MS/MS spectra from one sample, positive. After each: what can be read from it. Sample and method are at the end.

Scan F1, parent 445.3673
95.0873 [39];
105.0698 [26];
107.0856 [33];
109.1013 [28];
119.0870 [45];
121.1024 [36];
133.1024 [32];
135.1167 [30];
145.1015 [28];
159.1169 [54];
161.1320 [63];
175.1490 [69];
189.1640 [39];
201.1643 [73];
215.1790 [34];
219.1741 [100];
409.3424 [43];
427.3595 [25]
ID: Likely formula C29H48O3 ([M+H]+, ion C29H49O3+). Observed at 6.1 min.
Annotated peaks: 427.3595: C29H47O2+ (H2O lost); 219.1741: C15H23O+; 201.1643: C15H21+; 189.1640: C14H21+; 175.1490: C13H19+; 159.1169: C12H15+; 145.1015: C11H13+; 135.1167: C10H15+; 133.1024: C10H13+; 121.1024: C9H13+; 119.0870: C9H11+; 109.1013: C8H13+; 107.0856: C8H11+; 105.0698: C8H9+

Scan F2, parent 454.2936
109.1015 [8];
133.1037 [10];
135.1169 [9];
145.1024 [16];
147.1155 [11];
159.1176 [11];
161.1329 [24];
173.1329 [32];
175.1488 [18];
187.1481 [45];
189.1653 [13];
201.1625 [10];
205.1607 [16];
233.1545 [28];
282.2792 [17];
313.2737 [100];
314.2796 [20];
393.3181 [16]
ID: [M+H]+ of LPE 16:0, C21H44NO7P (rule-based lipid annotation). Observed at 6.4 min.
Annotated peaks: 313.2737: C19H37O3+; 282.2792: C18H36NO+; 233.1545: C15H21O2+; 205.1607: C14H21O+; 189.1653: C14H21+; 187.1481: C14H19+; 175.1488: C13H19+; 173.1329: C13H17+; 161.1329: C12H17+; 159.1176: C12H15+; 145.1024: C11H13+; 135.1169: C10H15+; 109.1015: C8H13+

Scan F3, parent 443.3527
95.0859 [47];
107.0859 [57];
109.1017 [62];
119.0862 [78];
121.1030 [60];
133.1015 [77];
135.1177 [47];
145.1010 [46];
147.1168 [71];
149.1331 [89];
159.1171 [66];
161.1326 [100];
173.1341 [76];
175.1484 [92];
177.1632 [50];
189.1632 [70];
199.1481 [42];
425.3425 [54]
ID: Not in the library, but it fragments like a known compound (C=C(C)C1CCC2(C(=O)O)CCC3(C)C(CCC4C5(C)CCC(=O)C(C)(C)C5C(O)CC43C)C12) offset by -27.9949 = -CO. 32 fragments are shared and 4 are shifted. So [M+H]+ of C29H46O3. The link is tentative. Observed at 6.5 min.
Annotated peaks: 425.3425: C29H45O2+ (H2O lost); 199.1481: C15H19+; 175.1484: C13H19+; 173.1341: C13H17+; 161.1326: C12H17+; 159.1171: C12H15+; 149.1331: C11H17+; 147.1168: C11H15+; 145.1010: C11H13+; 135.1177: C10H15+; 133.1015: C10H13+; 119.0862: C9H11+; 109.1017: C8H13+; 107.0859: C8H11+; 95.0859: C7H11+

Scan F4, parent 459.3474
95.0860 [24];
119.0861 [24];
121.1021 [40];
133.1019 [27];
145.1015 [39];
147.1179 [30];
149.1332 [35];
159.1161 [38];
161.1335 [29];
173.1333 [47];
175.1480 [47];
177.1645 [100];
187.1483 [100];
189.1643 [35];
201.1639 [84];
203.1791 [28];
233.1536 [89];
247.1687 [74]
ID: Level 3: related to the [M+H]+ ion of ilexgeninA, CC1CCC2(C(=O)O)CCC3(C)C(=CCC4C5(C)CCC(O)C(C)(C(=O)O)C5CCC43C)C2C1(C)O, with -CO2 (-43.9898 Da). 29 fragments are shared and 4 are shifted. Formula C29H46O4, [M+H]+. The formula is firmer than the structure. Observed at 6.6 min.
Annotated peaks: 203.1791: C15H23+; 201.1639: C15H21+; 189.1643: C14H21+; 187.1483: C14H19+; 177.1645: C13H21+; 175.1480: C13H19+; 173.1333: C13H17+; 161.1335: C12H17+; 149.1332: C11H17+; 147.1179: C11H15+; 145.1015: C11H13+; 133.1019: C10H13+; 121.1021: C9H13+; 119.0861: C9H11+; 95.0860: C7H11+

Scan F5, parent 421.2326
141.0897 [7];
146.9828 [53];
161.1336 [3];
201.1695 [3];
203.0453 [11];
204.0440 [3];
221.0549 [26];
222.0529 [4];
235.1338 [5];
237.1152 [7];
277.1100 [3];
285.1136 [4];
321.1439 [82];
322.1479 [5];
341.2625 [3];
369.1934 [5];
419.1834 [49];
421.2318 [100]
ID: Likely formula C18H39O7P ([M+Na]+, ion C18H39NaO7P+). Class: Organic phosphoric acids and derivatives. Observed at 6.7 min.
Annotated peaks: 421.2318: C18H39NaO7P+ precursor; 321.1439: C12H27NaO6P+; 221.0549: C6H15NaO5P+; 203.0453: C6H13NaO4P+; 146.9828: C2H5NaO4P+; 141.0897: C6H14NaO2+
Chance of each structure for C18H39O7P [M+Na]+: Tri(butoxyethyl)phosphate, CCCCOCCOP(=O)(OCCOCCCC)OCCOCCCC 0.16; none of these 0.84

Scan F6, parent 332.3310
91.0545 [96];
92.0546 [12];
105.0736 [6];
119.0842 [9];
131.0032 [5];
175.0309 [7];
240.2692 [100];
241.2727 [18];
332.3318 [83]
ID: Benzyl-dimethyl-tetradecylammonium, CCCCCCCCCCCCCC[N+](C)(C)Cc1ccccc1 or a close isomer (C23H42N, [M]+). Class: Benzene and substituted derivatives. Observed at 7.0 min.
Annotated peaks: 332.3318: C23H42N+ precursor; 240.2692: C16H34N+ (C7H8 lost); 91.0545: C7H7+
Chance of each structure for C23H42N [M]+: Benzyl-dimethyl-tetradecylammonium, CCCCCCCCCCCCCC[N+](C)(C)Cc1ccccc1 0.96; none of these 0.04

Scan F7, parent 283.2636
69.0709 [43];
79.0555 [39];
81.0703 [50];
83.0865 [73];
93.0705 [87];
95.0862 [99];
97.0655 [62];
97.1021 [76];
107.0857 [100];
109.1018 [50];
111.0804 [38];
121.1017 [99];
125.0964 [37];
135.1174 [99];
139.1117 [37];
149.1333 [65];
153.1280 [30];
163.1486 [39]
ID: Composition C18H35O2+; not identified further. Class: Fatty Acyls. Observed at 7.1 min.
Annotated peaks: 153.1280: C10H17O+; 149.1333: C11H17+; 139.1117: C9H15O+; 135.1174: C10H15+; 125.0964: C8H13O+; 121.1017: C9H13+; 111.0804: C7H11O+; 109.1018: C8H13+; 107.0857: C8H11+; 97.1021: C7H13+; 97.0655: C6H9O+; 95.0862: C7H11+; 93.0705: C7H9+; 83.0865: C6H11+; 81.0703: C6H9+; 79.0555: C6H7+; 69.0709: C5H9+

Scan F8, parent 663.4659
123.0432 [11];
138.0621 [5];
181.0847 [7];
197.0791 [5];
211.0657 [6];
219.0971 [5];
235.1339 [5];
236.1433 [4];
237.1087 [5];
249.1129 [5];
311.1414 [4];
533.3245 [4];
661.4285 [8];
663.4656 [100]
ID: Unknown. Observed at 7.4 min.

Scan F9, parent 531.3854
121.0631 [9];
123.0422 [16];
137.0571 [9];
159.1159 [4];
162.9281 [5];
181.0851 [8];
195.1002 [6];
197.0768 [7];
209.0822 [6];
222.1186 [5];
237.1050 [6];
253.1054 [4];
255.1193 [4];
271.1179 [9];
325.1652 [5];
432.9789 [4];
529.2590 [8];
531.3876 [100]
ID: No annotation. Observed at 7.5 min.

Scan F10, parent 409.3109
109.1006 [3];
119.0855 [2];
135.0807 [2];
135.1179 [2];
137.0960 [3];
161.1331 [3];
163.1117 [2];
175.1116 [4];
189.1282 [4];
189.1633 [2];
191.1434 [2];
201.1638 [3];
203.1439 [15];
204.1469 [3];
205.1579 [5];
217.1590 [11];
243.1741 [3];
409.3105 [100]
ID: Likely formula C28H40O2 ([M+H]+, ion C28H41O2+). Observed at 7.6 min.
Annotated peaks: 409.3105: C28H41O2+ precursor; 243.1741: C17H23O+; 217.1590: C15H21O+; 203.1439: C14H19O+; 201.1638: C15H21+; 191.1434: C13H19O+; 189.1282: C13H17O+; 175.1116: C12H15O+; 163.1117: C11H15O+; 161.1331: C12H17+; 137.0960: C9H13O+; 135.1179: C10H15+; 135.0807: C9H11O+; 119.0855: C9H11+
Chance of each structure for C28H40O2 [M+H]+: CC1CC(=O)CC2(C)C1CCC1(C)C2CC=C2C3=C(CCC(C)(C)C3=O)CCC21C 0.25; CC1(C)CC(=O)C2=C(C1)C1=CCC3C(C)(CCC4C(C)(C)C(=O)CCC43C)C1CC2 0.13; none of these 0.62

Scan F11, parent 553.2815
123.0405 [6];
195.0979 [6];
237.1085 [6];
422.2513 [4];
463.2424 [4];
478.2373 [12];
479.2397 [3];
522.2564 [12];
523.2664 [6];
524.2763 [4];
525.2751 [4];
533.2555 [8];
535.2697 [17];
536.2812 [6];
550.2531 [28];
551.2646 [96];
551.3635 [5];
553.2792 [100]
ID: Best formula C34H34F2N4O as [M+H]+; not identified further. Observed at 7.7 min.
Annotated peaks: 553.2792: C34H35F2N4O+ precursor; 535.2697: C34H33F2N4+ (H2O lost); 523.2664: C33H33F2N4+ (CH2O lost); 478.2373: C33H30F2N+ (CH5N3O lost); 422.2513: C30H32NO+; 195.0979: C12H13F2+

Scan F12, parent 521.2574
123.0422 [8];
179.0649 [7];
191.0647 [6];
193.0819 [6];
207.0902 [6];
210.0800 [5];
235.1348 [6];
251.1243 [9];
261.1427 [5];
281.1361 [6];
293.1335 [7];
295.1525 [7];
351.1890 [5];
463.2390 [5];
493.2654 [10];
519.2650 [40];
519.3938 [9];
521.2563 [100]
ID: Unassigned. Observed at 8.0 min.

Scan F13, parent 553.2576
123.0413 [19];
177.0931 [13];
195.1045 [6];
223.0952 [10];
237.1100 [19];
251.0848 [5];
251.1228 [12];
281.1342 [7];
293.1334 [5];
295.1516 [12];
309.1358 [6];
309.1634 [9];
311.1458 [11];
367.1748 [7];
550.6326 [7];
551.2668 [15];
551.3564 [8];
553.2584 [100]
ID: No annotation. Observed at 8.0 min.

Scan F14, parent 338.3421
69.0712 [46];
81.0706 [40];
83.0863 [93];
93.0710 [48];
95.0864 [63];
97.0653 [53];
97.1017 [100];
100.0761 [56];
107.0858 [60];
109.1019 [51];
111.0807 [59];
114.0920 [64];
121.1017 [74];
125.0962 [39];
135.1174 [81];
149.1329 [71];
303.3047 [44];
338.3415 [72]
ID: Composition C22H44NO+; not identified further. Observed at 9.1 min.
Annotated peaks: 338.3415: C22H44NO+ precursor; 303.3047: C22H39+ (H2O + NH3 lost); 149.1329: C11H17+; 135.1174: C10H15+; 125.0962: C8H13O+; 121.1017: C9H13+; 114.0920: C6H12NO+; 111.0807: C7H11O+; 109.1019: C8H13+; 107.0858: C8H11+; 100.0761: C5H10NO+; 97.1017: C7H13+; 97.0653: C6H9O+; 95.0864: C7H11+; 93.0710: C7H9+; 83.0863: C6H11+; 81.0706: C6H9+; 69.0712: C5H9+

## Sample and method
Sample origin: Rhinoceros unicornis
Acquired on: maXis
Study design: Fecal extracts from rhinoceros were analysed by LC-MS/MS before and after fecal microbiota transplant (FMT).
Sample: method: maXis C18 UHPLC positive; material: feces; extract: methanol
Title: SD Zoo - Rhino FMT - Maxis
Tags: Rhino, fecal
MassIVE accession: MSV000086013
